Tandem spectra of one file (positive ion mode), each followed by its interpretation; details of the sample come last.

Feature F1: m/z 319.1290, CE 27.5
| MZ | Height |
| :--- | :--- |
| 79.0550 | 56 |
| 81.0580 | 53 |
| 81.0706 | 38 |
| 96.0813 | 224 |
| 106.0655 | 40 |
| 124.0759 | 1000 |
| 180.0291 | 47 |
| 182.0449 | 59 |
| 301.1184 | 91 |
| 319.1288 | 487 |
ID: Ion formula C16H19N2O5+; adduct and structure open.
Peak formulas, by exact mass: m/z 319.1288 precursor | m/z 301.1184 C16H17N2O4+ (loss of H2O) | m/z 182.0449 C8H8NO4+ | m/z 180.0291 C8H6NO4+ | m/z 124.0759 C7H10NO+ | m/z 106.0655 C7H8N+ | m/z 96.0813 C6H10N+ | m/z 79.0550 C6H7+

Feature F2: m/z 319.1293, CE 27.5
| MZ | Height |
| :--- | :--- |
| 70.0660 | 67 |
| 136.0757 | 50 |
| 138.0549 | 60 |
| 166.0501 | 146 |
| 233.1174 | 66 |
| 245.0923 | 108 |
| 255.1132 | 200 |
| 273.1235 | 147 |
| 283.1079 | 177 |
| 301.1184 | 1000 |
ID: Likely formula C16H18N2O5 ([M+H]+, ion C16H19N2O5+).
Peak formulas, by exact mass: m/z 301.1184 C16H17N2O4+ (loss of H2O) | m/z 283.1079 C16H15N2O3+ (loss of 2 H2O) | m/z 273.1235 C15H17N2O3+ (loss of CH2O2) | m/z 255.1132 C15H15N2O2+ (loss of CH2O2 + H2O) | m/z 245.0923 C13H13N2O3+ (loss of C3H6O2) | m/z 233.1174 C14H17O3+ (loss of C2H2N2O2) | m/z 166.0501 C8H8NO3+ | m/z 138.0549 C7H8NO2+ | m/z 136.0757 C8H10NO+ | m/z 70.0660 C4H8N+

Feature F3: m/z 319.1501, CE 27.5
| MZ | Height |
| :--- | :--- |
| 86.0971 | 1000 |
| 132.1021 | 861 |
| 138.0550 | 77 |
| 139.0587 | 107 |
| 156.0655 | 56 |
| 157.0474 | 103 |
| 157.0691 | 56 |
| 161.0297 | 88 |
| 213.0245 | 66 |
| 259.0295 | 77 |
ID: Likely formula C13H22N2O7 ([M+H]+, ion C13H23N2O7+).
Peak formulas, by exact mass: m/z 156.0655 C7H10NO3+ | m/z 138.0550 C7H8NO2+ | m/z 132.1021 C6H14NO2+ | m/z 86.0971 C5H12N+

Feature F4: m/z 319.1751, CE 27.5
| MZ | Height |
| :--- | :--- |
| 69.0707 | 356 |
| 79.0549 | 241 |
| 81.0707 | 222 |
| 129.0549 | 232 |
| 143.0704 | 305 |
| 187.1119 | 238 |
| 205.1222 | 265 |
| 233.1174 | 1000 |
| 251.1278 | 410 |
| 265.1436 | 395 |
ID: Likely formula C15H26O7 ([M+H]+, ion C15H27O7+).
Peak formulas, by exact mass: m/z 265.1436 C15H21O4+ (loss of 3 H2O) | m/z 251.1278 C14H19O4+ (loss of CH8O3) | m/z 233.1174 C14H17O3+ (loss of CH10O4) | m/z 205.1222 C13H17O2+ | m/z 187.1119 C13H15O+ | m/z 143.0704 C7H11O3+ | m/z 129.0549 C6H9O3+ | m/z 81.0707 C6H9+ | m/z 79.0549 C6H7+ | m/z 69.0707 C5H9+

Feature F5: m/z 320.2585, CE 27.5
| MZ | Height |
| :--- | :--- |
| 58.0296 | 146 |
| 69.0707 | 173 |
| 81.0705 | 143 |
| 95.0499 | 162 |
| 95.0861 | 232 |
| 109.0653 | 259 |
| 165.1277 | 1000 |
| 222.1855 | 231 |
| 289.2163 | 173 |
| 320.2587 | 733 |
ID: Ion formula C20H34NO2+; adduct and structure open.
Peak formulas, by exact mass: m/z 320.2587 precursor | m/z 289.2163 C19H29O2+ (loss of CH5N) | m/z 222.1855 C14H24NO+ (loss of C6H10O) | m/z 165.1277 C11H17O+ | m/z 109.0653 C7H9O+ | m/z 95.0861 C7H11+ | m/z 95.0499 C6H7O+ | m/z 81.0705 C6H9+ | m/z 69.0707 C5H9+ | m/z 58.0296 C2H4NO+

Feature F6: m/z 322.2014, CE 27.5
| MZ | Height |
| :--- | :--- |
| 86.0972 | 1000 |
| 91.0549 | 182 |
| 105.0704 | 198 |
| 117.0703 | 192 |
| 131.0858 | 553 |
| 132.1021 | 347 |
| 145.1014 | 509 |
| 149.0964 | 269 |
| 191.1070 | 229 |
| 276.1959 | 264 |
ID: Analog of JA-L-Ile (CCC=CCC1C(=O)CCC1CC(=O)NC(C(=O)O)C(C)CC); mass difference -2.0157, -H2. That gives C18H27NO4 ([M+H]+). The scaffold is a hypothesis.
Peak formulas, by exact mass: m/z 276.1959 C17H26NO2+ (loss of CH2O2) | m/z 191.1070 C12H15O2+ | m/z 149.0964 C10H13O+ | m/z 145.1014 C11H13+ | m/z 132.1021 C6H14NO2+ | m/z 131.0858 C10H11+ | m/z 117.0703 C9H9+ | m/z 105.0704 C8H9+ | m/z 91.0549 C7H7+ | m/z 86.0972 C5H12N+

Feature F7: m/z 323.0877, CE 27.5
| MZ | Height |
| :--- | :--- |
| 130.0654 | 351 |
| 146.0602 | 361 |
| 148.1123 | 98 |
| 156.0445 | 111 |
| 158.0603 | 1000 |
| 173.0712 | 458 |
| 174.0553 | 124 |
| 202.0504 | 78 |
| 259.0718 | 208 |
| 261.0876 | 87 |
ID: Formula C14H14N2O7 ([M+H]+), rings plus double bonds: 9. No structure assigned.
Peak formulas, by exact mass: m/z 261.0876 C13H13N2O4+ (loss of CH2O3) | m/z 259.0718 C13H11N2O4+ (loss of CH2O2 + H2O) | m/z 202.0504 C11H8NO3+ | m/z 174.0553 C10H8NO2+ | m/z 173.0712 C10H9N2O+ | m/z 158.0603 C10H8NO+ | m/z 156.0445 C10H6NO+ | m/z 146.0602 C9H8NO+ | m/z 130.0654 C9H8N+

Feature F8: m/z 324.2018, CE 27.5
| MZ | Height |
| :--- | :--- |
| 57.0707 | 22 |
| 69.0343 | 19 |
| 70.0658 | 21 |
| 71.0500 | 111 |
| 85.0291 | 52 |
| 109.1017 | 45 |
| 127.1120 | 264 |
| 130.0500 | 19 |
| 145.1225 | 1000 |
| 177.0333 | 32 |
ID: Likely formula C14H26O7 ([M+NH4]+, ion C14H30NO7+).
Peak formulas, by exact mass: m/z 145.1225 C8H17O2+ | m/z 127.1120 C8H15O+ | m/z 109.1017 C8H13+ | m/z 85.0291 C4H5O2+ | m/z 71.0500 C4H7O+
Ranked candidates for C14H26O7 [M+NH4]+: CC(C)C(=O)CCCCOC1OC(CO)C(O)C(O)C1O, p=0.24 | CCCC(=O)CCCCOC1OC(CO)C(O)C(O)C1O, p=0.04 | other, p=0.72

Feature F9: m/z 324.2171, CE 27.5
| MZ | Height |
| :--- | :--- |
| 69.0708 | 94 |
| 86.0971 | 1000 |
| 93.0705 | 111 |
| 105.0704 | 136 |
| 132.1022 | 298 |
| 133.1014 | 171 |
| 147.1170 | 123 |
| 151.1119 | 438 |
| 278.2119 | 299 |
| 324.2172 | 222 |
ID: [M+H]+ of JA-L-Ile (C18H29NO4); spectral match. CCC=CCC1C(=O)CCC1CC(=O)NC(C(=O)O)C(C)CC Regioisomers cannot be ruled out by MS2.
Peak formulas, by exact mass: m/z 324.2172 precursor | m/z 278.2119 C17H28NO2+ (loss of CH2O2) | m/z 151.1119 C10H15O+ | m/z 147.1170 C11H15+ | m/z 133.1014 C10H13+ | m/z 132.1022 C6H14NO2+ | m/z 105.0704 C8H9+ | m/z 93.0705 C7H9+ | m/z 86.0971 C5H12N+ | m/z 69.0708 C5H9+

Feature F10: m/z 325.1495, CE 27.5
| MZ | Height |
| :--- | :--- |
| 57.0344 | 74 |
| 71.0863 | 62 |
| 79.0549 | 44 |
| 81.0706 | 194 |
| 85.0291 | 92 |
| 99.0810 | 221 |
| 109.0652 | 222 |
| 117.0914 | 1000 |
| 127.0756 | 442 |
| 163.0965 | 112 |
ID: Likely formula C13H24O9 ([M+H]+, ion C13H25O9+).
Peak formulas, by exact mass: m/z 163.0965 C7H15O4+ | m/z 127.0756 C7H11O2+ | m/z 117.0914 C6H13O2+ | m/z 109.0652 C7H9O+ | m/z 99.0810 C6H11O+ | m/z 85.0291 C4H5O2+ | m/z 81.0706 C6H9+ | m/z 79.0549 C6H7+ | m/z 71.0863 C5H11+ | m/z 57.0344 C3H5O+

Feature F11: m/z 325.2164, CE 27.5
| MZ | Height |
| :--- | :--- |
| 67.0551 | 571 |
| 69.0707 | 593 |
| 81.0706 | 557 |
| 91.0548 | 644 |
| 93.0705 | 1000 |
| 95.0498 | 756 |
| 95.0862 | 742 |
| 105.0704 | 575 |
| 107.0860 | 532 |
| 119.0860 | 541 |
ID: Ion formula C22H29O2+; adduct and structure open.
Peak formulas, by exact mass: m/z 119.0860 C9H11+ | m/z 107.0860 C8H11+ | m/z 105.0704 C8H9+ | m/z 95.0862 C7H11+ | m/z 95.0498 C6H7O+ | m/z 93.0705 C7H9+ | m/z 91.0548 C7H7+ | m/z 81.0706 C6H9+ | m/z 69.0707 C5H9+ | m/z 67.0551 C5H7+

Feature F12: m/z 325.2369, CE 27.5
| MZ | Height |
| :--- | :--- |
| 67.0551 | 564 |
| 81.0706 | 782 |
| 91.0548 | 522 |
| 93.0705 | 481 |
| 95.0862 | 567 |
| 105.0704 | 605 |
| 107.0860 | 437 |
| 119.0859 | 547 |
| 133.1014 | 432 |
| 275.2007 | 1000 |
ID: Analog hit: FA 18:2;O3 | [M+H-H2O]+ | delta +14.0157 | +CH2. That gives C19H33O4+. Most simply one more CH2 (methylated form or homolog), position undetermined. The formula is firmer than the structure.
Peak formulas, by exact mass: m/z 275.2007 C18H27O2+ (loss of CH6O2) | m/z 133.1014 C10H13+ | m/z 119.0859 C9H11+ | m/z 107.0860 C8H11+ | m/z 105.0704 C8H9+ | m/z 95.0862 C7H11+ | m/z 93.0705 C7H9+ | m/z 91.0548 C7H7+ | m/z 81.0706 C6H9+ | m/z 67.0551 C5H7+

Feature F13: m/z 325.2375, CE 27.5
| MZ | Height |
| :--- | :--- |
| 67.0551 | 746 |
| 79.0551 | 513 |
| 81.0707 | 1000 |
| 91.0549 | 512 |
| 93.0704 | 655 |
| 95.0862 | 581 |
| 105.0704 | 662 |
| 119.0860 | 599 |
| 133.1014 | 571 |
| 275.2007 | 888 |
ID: Ion formula C19H33O4+; adduct and structure open.
Peak formulas, by exact mass: m/z 275.2007 C18H27O2+ (loss of CH6O2) | m/z 133.1014 C10H13+ | m/z 119.0860 C9H11+ | m/z 105.0704 C8H9+ | m/z 95.0862 C7H11+ | m/z 93.0704 C7H9+ | m/z 91.0549 C7H7+ | m/z 81.0707 C6H9+ | m/z 79.0551 C6H7+ | m/z 67.0551 C5H7+

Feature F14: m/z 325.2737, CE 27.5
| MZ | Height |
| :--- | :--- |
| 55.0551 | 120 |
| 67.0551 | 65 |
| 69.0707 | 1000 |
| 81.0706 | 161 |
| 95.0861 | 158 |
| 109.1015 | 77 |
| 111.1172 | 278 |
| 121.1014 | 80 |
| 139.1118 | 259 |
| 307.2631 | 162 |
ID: Ion formula C20H37O3+; adduct and structure open.
Peak formulas, by exact mass: m/z 307.2631 C20H35O2+ (loss of H2O) | m/z 139.1118 C9H15O+ | m/z 121.1014 C9H13+ | m/z 111.1172 C8H15+ | m/z 109.1015 C8H13+ | m/z 95.0861 C7H11+ | m/z 81.0706 C6H9+ | m/z 69.0707 C5H9+ | m/z 67.0551 C5H7+ | m/z 55.0551 C4H7+

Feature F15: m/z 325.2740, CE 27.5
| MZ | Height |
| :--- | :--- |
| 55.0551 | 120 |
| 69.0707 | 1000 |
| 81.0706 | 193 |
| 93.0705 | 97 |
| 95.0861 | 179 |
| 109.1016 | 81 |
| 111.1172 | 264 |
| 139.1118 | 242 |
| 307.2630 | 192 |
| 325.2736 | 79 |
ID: Ion formula C20H37O3+; adduct and structure open.
Peak formulas, by exact mass: m/z 325.2736 precursor | m/z 307.2630 C20H35O2+ (loss of H2O) | m/z 139.1118 C9H15O+ | m/z 111.1172 C8H15+ | m/z 109.1016 C8H13+ | m/z 95.0861 C7H11+ | m/z 93.0705 C7H9+ | m/z 81.0706 C6H9+ | m/z 69.0707 C5H9+ | m/z 55.0551 C4H7+

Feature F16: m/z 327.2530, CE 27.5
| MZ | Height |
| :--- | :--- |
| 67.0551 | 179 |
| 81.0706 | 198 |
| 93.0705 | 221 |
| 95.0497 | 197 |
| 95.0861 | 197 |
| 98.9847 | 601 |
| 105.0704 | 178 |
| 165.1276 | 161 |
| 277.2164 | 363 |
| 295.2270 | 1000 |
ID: Likely formula C19H34O4 ([M+H]+, ion C19H35O4+).
Peak formulas, by exact mass: m/z 295.2270 C18H31O3+ (loss of CH4O) | m/z 277.2164 C18H29O2+ (loss of CH6O2) | m/z 165.1276 C11H17O+ | m/z 105.0704 C8H9+ | m/z 95.0861 C7H11+ | m/z 95.0497 C6H7O+ | m/z 93.0705 C7H9+ | m/z 81.0706 C6H9+ | m/z 67.0551 C5H7+
Ranked candidates for C19H34O4 [M+H]+: methyl 9,12-dioxooctadecanoate, CCCCCCC(=O)CCC(=O)CCCCCCCC(=O)OC, p=0.22 | methyl 8,11-dioxooctadecanoate, CCCCCCCC(=O)CCC(=O)CCCCCCC(=O)OC, p=0.03 | other, p=0.75

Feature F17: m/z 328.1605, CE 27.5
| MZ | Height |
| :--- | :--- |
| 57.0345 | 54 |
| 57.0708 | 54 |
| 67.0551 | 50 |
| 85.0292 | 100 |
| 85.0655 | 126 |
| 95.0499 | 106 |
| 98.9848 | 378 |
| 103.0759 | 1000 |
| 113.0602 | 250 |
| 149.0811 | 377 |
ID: Likely formula C12H22O9 ([M+NH4]+, ion C12H26NO9+).
Peak formulas, by exact mass: m/z 149.0811 C6H13O4+ | m/z 113.0602 C6H9O2+ | m/z 103.0759 C5H11O2+ | m/z 95.0499 C6H7O+ | m/z 85.0655 C5H9O+ | m/z 85.0292 C4H5O2+ | m/z 67.0551 C5H7+ | m/z 57.0708 C4H9+ | m/z 57.0345 C3H5O+

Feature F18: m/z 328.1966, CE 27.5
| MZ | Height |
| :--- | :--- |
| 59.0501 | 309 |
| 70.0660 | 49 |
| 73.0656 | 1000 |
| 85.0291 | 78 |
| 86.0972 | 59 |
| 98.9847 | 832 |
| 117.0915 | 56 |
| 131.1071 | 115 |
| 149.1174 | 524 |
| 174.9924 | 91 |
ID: Likely formula C13H26O8 ([M+NH4]+, ion C13H30NO8+).
Peak formulas, by exact mass: m/z 149.1174 C7H17O3+ | m/z 131.1071 C7H15O2+ | m/z 117.0915 C6H13O2+ | m/z 85.0291 C4H5O2+ | m/z 73.0656 C4H9O+ | m/z 59.0501 C3H7O+

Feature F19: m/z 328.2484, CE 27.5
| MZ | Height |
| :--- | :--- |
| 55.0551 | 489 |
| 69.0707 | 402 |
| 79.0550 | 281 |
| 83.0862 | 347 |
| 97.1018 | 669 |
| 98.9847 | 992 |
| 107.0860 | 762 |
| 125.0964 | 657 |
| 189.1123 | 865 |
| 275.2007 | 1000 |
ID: Ion formula C18H34NO4+; adduct and structure open.
Peak formulas, by exact mass: m/z 275.2007 C18H27O2+ (loss of 2 H2O + NH3) | m/z 189.1123 C9H17O4+ | m/z 125.0964 C8H13O+ | m/z 107.0860 C8H11+ | m/z 97.1018 C7H13+ | m/z 83.0862 C6H11+ | m/z 79.0550 C6H7+ | m/z 69.0707 C5H9+ | m/z 55.0551 C4H7+

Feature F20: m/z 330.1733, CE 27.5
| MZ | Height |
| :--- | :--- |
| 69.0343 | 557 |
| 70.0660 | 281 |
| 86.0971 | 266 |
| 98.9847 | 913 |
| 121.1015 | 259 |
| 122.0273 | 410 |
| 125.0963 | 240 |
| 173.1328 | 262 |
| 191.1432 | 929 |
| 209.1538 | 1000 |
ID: Likely formula C16H27NO4S ([M+H]+, ion C16H28NO4S+).
Peak formulas, by exact mass: m/z 209.1538 C13H21O2+ | m/z 191.1432 C13H19O+ | m/z 173.1328 C13H17+ | m/z 125.0963 C8H13O+ | m/z 122.0273 C3H8NO2S+ | m/z 121.1015 C9H13+ | m/z 86.0971 C5H12N+ | m/z 70.0660 C4H8N+ | m/z 69.0343 C4H5O+

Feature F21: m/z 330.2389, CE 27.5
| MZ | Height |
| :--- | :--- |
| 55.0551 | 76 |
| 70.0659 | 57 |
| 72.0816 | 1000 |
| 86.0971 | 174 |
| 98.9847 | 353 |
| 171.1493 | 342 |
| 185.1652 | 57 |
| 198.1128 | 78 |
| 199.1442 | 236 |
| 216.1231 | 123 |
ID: Likely formula C16H31N3O4 ([M+H]+, ion C16H32N3O4+).
Peak formulas, by exact mass: m/z 216.1231 C10H18NO4+ | m/z 199.1442 C10H19N2O2+ | m/z 198.1128 C10H16NO3+ | m/z 185.1652 C10H21N2O+ | m/z 171.1493 C9H19N2O+ | m/z 86.0971 C5H12N+ | m/z 72.0816 C4H10N+ | m/z 70.0659 C4H8N+ | m/z 55.0551 C4H7+
Ranked candidates for C16H31N3O4 [M+H]+: Val-Val-Leu, CC(C)CC(NC(=O)C(NC(=O)C(N)C(C)C)C(C)C)C(=O)O, p=0.09 | Val-Val-Ile, CCC(C)C(NC(=O)C(NC(=O)C(N)C(C)C)C(C)C)C(=O)O, p=0.08 | other, p=0.83

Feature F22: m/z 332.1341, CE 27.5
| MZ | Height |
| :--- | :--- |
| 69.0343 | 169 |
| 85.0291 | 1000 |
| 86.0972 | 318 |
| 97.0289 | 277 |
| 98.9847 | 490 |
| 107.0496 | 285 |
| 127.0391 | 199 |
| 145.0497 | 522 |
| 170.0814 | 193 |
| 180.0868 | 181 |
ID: Ion formula C14H22NO8+; adduct and structure open.
Peak formulas, by exact mass: m/z 180.0868 C6H14NO5+ | m/z 170.0814 C8H12NO3+ | m/z 145.0497 C6H9O4+ | m/z 127.0391 C6H7O3+ | m/z 107.0496 C7H7O+ | m/z 97.0289 C5H5O2+ | m/z 85.0291 C4H5O2+ | m/z 69.0343 C4H5O+

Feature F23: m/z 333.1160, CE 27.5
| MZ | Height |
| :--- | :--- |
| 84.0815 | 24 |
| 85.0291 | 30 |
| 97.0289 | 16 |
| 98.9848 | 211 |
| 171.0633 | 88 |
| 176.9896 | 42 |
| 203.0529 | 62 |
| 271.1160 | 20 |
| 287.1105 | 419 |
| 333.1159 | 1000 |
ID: Likely formula C12H22O9 ([M+Na]+, ion C12H22NaO9+).
Peak formulas, by exact mass: m/z 333.1159 precursor | m/z 287.1105 C11H20NaO7+ (loss of CH2O2) | m/z 271.1160 C11H20NaO6+ (loss of CH2O3) | m/z 203.0529 C6H12NaO6+ | m/z 171.0633 C6H12NaO4+ | m/z 85.0291 C4H5O2+

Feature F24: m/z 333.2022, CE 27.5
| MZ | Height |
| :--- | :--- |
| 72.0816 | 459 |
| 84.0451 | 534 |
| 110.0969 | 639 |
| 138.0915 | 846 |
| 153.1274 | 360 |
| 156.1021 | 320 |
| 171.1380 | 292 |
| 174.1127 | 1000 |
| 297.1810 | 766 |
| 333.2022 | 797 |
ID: Likely formula C15H28N2O6 ([M+H]+, ion C15H29N2O6+).
Peak formulas, by exact mass: m/z 333.2022 precursor | m/z 297.1810 C15H25N2O4+ (loss of 2 H2O) | m/z 174.1127 C8H16NO3+ | m/z 171.1380 C10H19O2+ | m/z 156.1021 C8H14NO2+ | m/z 153.1274 C10H17O+ | m/z 138.0915 C8H12NO+ | m/z 110.0969 C7H12N+ | m/z 84.0451 C4H6NO+ | m/z 72.0816 C4H10N+

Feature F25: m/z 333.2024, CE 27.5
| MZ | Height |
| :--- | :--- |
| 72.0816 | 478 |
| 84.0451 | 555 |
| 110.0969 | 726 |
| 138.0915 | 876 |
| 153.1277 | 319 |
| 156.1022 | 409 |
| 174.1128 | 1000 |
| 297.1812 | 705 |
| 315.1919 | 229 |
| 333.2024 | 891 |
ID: Likely formula C15H28N2O6 ([M+H]+, ion C15H29N2O6+).
Peak formulas, by exact mass: m/z 333.2024 precursor | m/z 315.1919 C15H27N2O5+ (loss of H2O) | m/z 297.1812 C15H25N2O4+ (loss of 2 H2O) | m/z 174.1128 C8H16NO3+ | m/z 156.1022 C8H14NO2+ | m/z 153.1277 C10H17O+ | m/z 138.0915 C8H12NO+ | m/z 110.0969 C7H12N+ | m/z 84.0451 C4H6NO+ | m/z 72.0816 C4H10N+

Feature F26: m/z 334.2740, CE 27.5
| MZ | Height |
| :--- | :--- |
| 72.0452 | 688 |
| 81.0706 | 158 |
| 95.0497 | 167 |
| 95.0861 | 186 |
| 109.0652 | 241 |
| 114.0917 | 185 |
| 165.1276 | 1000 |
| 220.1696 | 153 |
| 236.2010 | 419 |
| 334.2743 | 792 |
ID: Ion formula C21H36NO2+; adduct and structure open.
Peak formulas, by exact mass: m/z 334.2743 precursor | m/z 236.2010 C15H26NO+ (loss of C6H10O) | m/z 220.1696 C14H22NO+ | m/z 165.1276 C11H17O+ | m/z 114.0917 C6H12NO+ | m/z 109.0652 C7H9O+ | m/z 95.0861 C7H11+ | m/z 95.0497 C6H7O+ | m/z 81.0706 C6H9+ | m/z 72.0452 C3H6NO+

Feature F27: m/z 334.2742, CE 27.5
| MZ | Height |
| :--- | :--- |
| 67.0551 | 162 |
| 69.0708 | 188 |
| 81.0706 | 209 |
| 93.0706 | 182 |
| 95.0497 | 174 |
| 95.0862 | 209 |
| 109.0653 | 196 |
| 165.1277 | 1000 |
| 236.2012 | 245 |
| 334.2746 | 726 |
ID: Ion formula C21H36NO2+; adduct and structure open.
Peak formulas, by exact mass: m/z 334.2746 precursor | m/z 236.2012 C15H26NO+ (loss of C6H10O) | m/z 165.1277 C11H17O+ | m/z 109.0653 C7H9O+ | m/z 95.0862 C7H11+ | m/z 95.0497 C6H7O+ | m/z 93.0706 C7H9+ | m/z 81.0706 C6H9+ | m/z 69.0708 C5H9+ | m/z 67.0551 C5H7+

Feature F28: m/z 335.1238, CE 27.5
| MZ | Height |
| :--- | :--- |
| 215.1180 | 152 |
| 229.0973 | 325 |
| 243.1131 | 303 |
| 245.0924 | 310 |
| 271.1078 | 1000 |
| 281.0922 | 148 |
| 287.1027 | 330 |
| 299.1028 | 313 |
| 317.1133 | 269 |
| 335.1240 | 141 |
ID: Likely formula C16H18N2O6 ([M+H]+, ion C16H19N2O6+).
Peak formulas, by exact mass: m/z 335.1240 precursor | m/z 317.1133 C16H17N2O5+ (loss of H2O) | m/z 299.1028 C16H15N2O4+ (loss of 2 H2O) | m/z 287.1027 C15H15N2O4+ (loss of CH4O2) | m/z 281.0922 C16H13N2O3+ (loss of 3 H2O) | m/z 271.1078 C15H15N2O3+ (loss of CH2O2 + H2O) | m/z 245.0924 C13H13N2O3+ (loss of C3H6O3) | m/z 243.1131 C14H15N2O2+ (loss of C2H4O4) | m/z 229.0973 C13H13N2O2+ | m/z 215.1180 C13H15N2O+

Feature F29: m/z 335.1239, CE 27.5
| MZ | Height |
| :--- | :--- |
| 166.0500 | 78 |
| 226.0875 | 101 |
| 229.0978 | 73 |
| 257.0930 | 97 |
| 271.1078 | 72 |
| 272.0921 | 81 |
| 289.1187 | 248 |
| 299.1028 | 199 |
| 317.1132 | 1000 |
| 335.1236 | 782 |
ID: Likely formula C16H18N2O6 ([M+H]+, ion C16H19N2O6+).
Peak formulas, by exact mass: m/z 335.1236 precursor | m/z 317.1132 C16H17N2O5+ (loss of H2O) | m/z 299.1028 C16H15N2O4+ (loss of 2 H2O) | m/z 289.1187 C15H17N2O4+ (loss of CH2O2) | m/z 272.0921 C15H14NO4+ (loss of CH5NO2) | m/z 271.1078 C15H15N2O3+ (loss of CH2O2 + H2O) | m/z 257.0930 C14H13N2O3+ (loss of C2H6O3) | m/z 229.0978 C13H13N2O2+ | m/z 226.0875 C14H12NO2+ | m/z 166.0500 C8H8NO3+

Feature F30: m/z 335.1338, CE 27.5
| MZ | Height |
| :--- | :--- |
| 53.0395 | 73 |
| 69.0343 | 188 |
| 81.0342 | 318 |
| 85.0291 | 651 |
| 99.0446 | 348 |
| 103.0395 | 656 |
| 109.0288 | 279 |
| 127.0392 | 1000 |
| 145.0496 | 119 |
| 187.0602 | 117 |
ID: Likely formula C14H22O9 ([M+H]+, ion C14H23O9+).
Peak formulas, by exact mass: m/z 187.0602 C8H11O5+ | m/z 145.0496 C6H9O4+ | m/z 127.0392 C6H7O3+ | m/z 109.0288 C6H5O2+ | m/z 103.0395 C4H7O3+ | m/z 99.0446 C5H7O2+ | m/z 85.0291 C4H5O2+ | m/z 81.0342 C5H5O+ | m/z 69.0343 C4H5O+ | m/z 53.0395 C4H5+

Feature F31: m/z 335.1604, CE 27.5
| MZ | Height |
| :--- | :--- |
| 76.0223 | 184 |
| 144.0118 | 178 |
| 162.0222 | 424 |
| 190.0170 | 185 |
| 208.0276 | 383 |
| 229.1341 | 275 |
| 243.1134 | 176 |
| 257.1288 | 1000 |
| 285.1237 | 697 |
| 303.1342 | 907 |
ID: Likely formula C17H22N2O5 ([M+H]+, ion C17H23N2O5+).
Peak formulas, by exact mass: m/z 303.1342 C16H19N2O4+ (loss of CH4O) | m/z 285.1237 C16H17N2O3+ (loss of CH6O2) | m/z 257.1288 C15H17N2O2+ (loss of C2H6O3) | m/z 243.1134 C14H15N2O2+ (loss of C3H8O3) | m/z 229.1341 C14H17N2O+

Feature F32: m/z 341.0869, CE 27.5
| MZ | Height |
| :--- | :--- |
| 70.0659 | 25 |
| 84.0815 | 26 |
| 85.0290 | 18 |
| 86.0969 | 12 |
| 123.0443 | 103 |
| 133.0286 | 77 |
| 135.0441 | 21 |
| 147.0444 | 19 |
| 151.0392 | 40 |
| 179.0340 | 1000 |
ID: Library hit: Esculin; C15H16O9; [M+H]+; O=c1ccc2cc(OC3OC(CO)C(O)C(O)C3O)c(O)cc2o1. Could also be Cichoriin (O=c1ccc2cc(O)c(OC3OC(CO)C(O)C(O)C3O)cc2o1).
Peak formulas, by exact mass: m/z 179.0340 C9H7O4+ | m/z 151.0392 C8H7O3+ | m/z 135.0441 C8H7O2+ | m/z 133.0286 C8H5O2+ | m/z 123.0443 C7H7O2+ | m/z 85.0290 C4H5O2+

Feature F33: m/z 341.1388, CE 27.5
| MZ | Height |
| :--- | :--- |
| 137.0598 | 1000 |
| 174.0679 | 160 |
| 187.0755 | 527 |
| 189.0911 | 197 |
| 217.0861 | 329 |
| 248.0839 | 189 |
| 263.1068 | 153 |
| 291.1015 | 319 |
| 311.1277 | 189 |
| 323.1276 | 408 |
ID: Ion formula C20H21O5+; adduct and structure open.
Peak formulas, by exact mass: m/z 323.1276 C20H19O4+ (loss of H2O) | m/z 311.1277 C19H19O4+ (loss of CH2O) | m/z 291.1015 C19H15O3+ (loss of CH6O2) | m/z 263.1068 C18H15O2+ (loss of C2H6O3) | m/z 248.0839 C17H12O2+• | m/z 217.0861 C13H13O3+ | m/z 189.0911 C12H13O2+ | m/z 187.0755 C12H11O2+ | m/z 174.0679 C11H10O2+• | m/z 137.0598 C8H9O2+

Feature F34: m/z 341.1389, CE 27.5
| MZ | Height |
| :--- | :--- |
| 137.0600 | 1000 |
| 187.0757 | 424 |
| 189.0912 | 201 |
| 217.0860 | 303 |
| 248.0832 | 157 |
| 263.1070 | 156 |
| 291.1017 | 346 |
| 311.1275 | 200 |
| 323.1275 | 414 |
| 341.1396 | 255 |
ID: Ion formula C20H21O5+; adduct and structure open.
Peak formulas, by exact mass: m/z 341.1396 precursor | m/z 323.1275 C20H19O4+ (loss of H2O) | m/z 291.1017 C19H15O3+ (loss of CH6O2) | m/z 263.1070 C18H15O2+ (loss of C2H6O3) | m/z 248.0832 C17H12O2+• | m/z 217.0860 C13H13O3+ | m/z 189.0912 C12H13O2+ | m/z 187.0757 C12H11O2+ | m/z 137.0600 C8H9O2+

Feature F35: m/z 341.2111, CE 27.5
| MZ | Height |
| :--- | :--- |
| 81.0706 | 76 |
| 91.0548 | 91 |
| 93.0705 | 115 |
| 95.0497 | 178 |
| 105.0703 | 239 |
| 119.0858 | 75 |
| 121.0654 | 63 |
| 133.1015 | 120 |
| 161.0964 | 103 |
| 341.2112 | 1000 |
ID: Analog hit: Drospirenone | CC12CCC(=O)C=C1C1CC1C1C2CCC2(C)C1C1CC1C21CCC(=O)O1 | [M+H]+ | delta -26.0157 | -C2H2. Ion C22H29O3+, neutral C22H28O3. The link is tentative.
Peak formulas, by exact mass: m/z 341.2112 precursor | m/z 161.0964 C11H13O+ | m/z 133.1015 C10H13+ | m/z 121.0654 C8H9O+ | m/z 119.0858 C9H11+ | m/z 105.0703 C8H9+ | m/z 95.0497 C6H7O+ | m/z 93.0705 C7H9+ | m/z 91.0548 C7H7+ | m/z 81.0706 C6H9+

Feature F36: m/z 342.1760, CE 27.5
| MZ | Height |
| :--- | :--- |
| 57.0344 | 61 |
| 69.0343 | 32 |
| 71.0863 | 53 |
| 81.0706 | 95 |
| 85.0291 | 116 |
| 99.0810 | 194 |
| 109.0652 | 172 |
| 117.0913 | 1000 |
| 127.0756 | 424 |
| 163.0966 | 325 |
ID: Likely formula C13H24O9 ([M+NH4]+, ion C13H28NO9+).
Peak formulas, by exact mass: m/z 163.0966 C7H15O4+ | m/z 127.0756 C7H11O2+ | m/z 117.0913 C6H13O2+ | m/z 109.0652 C7H9O+ | m/z 99.0810 C6H11O+ | m/z 85.0291 C4H5O2+ | m/z 81.0706 C6H9+ | m/z 71.0863 C5H11+ | m/z 57.0344 C3H5O+

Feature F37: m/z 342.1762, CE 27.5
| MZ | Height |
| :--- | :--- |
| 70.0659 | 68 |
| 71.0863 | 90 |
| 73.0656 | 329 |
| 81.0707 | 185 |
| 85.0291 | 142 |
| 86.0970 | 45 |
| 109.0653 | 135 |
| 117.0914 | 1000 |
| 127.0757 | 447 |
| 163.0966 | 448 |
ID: Likely formula C13H24O9 ([M+NH4]+, ion C13H28NO9+).
Peak formulas, by exact mass: m/z 163.0966 C7H15O4+ | m/z 127.0757 C7H11O2+ | m/z 117.0914 C6H13O2+ | m/z 109.0653 C7H9O+ | m/z 85.0291 C4H5O2+ | m/z 81.0707 C6H9+ | m/z 73.0656 C4H9O+ | m/z 71.0863 C5H11+

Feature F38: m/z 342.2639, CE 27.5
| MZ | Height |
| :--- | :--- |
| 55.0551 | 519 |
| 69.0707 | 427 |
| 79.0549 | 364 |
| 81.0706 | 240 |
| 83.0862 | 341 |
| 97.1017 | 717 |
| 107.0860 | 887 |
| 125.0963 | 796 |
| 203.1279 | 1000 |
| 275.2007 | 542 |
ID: Likely formula C19H32O4 ([M+NH4]+, ion C19H36NO4+).
Peak formulas, by exact mass: m/z 275.2007 C18H27O2+ (loss of CH9NO2) | m/z 203.1279 C10H19O4+ | m/z 125.0963 C8H13O+ | m/z 107.0860 C8H11+ | m/z 97.1017 C7H13+ | m/z 83.0862 C6H11+ | m/z 81.0706 C6H9+ | m/z 79.0549 C6H7+ | m/z 69.0707 C5H9+ | m/z 55.0551 C4H7+

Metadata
Species named by the depositors: Begonia cucullata
MS platform: Q Exactive
Study: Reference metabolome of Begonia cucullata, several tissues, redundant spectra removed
